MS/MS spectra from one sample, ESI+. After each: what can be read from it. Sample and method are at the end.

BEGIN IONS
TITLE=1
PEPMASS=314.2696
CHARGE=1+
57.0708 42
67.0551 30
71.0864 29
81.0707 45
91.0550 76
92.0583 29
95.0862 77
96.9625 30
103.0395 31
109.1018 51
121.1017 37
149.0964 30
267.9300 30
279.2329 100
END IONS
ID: Ion C18H36NO3+, likely [M+NH4]+ of C18H32O3; structure open. Retention time: 34.4 min. Energy setting: 27.5.

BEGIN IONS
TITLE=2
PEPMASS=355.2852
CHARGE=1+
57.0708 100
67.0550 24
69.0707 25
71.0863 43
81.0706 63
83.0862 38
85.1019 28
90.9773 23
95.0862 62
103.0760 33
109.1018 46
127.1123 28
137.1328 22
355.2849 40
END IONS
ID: Ion formula C21H39O4+; adduct and structure open. Retention time: 34.4 min. Energy setting: 27.5.

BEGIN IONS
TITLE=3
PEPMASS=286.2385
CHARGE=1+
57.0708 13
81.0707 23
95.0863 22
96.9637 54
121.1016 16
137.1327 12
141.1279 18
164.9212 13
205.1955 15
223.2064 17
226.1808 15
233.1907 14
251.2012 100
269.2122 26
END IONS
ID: Ion C16H32NO3+, likely [M+NH4]+ of C16H28O3; structure open. Retention time: 34.4 min. Energy setting: 27.5.

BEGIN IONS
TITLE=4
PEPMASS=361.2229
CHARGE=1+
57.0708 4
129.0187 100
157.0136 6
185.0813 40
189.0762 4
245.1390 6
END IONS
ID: Level 2: Tributyl citrate | C18H32O7 | [M+H]+ | CCCCOC(=O)CC(O)(CC(=O)OCCCC)C(=O)OCCCC. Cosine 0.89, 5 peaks. Retention time: 34.5 min. Energy setting: 27.5.

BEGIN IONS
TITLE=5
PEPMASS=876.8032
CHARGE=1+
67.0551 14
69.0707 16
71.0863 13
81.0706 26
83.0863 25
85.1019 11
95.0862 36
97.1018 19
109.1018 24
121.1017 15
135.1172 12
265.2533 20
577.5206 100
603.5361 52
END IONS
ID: Level 3: TG 52:2 | C55H102O6 | [M+NH4]+. Retention time: 34.5 min. Energy setting: 27.5.

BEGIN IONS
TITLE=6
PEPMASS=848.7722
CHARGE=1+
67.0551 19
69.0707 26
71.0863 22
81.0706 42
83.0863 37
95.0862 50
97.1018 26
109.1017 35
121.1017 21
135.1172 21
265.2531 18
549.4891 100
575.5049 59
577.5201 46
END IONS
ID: [M+NH4]+ of TG 50:2, C53H98O6 (rule-based lipid annotation). Only the total of carbons and double bonds is known. Retention time: 34.5 min. Energy setting: 27.5.

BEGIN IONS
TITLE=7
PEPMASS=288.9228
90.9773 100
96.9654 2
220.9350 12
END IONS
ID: No annotation. Retention time: 34.5 min. Energy setting: 27.5.

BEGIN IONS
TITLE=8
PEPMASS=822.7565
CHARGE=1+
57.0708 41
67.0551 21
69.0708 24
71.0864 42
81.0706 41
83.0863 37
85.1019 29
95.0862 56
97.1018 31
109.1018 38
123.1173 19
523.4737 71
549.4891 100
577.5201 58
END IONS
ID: Lipid: TG 48:1 (C51H96O6, [M+NH4]+). Retention time: 34.5 min. Energy setting: 27.5.

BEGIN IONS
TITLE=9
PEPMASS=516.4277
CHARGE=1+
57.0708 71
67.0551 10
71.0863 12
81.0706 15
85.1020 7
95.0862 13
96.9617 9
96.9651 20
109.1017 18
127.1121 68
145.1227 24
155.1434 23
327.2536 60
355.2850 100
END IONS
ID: Ion C29H58NO6+, likely [M+NH4]+ of C29H54O6; structure open. Retention time: 34.5 min. Energy setting: 27.5.

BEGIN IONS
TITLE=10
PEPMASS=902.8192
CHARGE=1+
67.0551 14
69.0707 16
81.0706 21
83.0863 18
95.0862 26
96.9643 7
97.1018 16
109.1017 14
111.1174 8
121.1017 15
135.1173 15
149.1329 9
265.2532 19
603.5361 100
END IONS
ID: Level 3: TG 54:3 | C57H104O6 | [M+NH4]+. Sum composition; the individual chains are not resolved. Retention time: 34.5 min. Energy setting: 27.5.

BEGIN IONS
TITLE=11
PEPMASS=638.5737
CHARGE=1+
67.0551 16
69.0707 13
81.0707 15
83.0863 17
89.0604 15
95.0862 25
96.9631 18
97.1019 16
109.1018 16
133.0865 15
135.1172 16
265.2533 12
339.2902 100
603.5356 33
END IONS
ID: diacylglycerol; DG 18:1_18:1; C39H72O5; [M+NH4]+. Retention time: 34.5 min. Energy setting: 27.5.

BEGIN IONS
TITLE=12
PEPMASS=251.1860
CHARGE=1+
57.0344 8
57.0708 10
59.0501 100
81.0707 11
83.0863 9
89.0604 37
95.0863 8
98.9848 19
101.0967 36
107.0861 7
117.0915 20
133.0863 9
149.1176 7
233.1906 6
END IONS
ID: Ion C12H27O5+, likely [M+H]+ of C12H26O5; structure open. Retention time: 34.5 min. Energy setting: 27.5.

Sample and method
Species: Homo sapiens
Mass spectrometer: Thermo Q Exactive Orbitrap
Extract: hexane phase (neutral lipids)
Clinical group: healthy
Material: adipose tissue
This injection: sample source: Gluteal WAT; chromatography: Reversed phase; Thermo Accucore C18 (150 x 2.1mm,2.6um); extraction phase: HEX
Title: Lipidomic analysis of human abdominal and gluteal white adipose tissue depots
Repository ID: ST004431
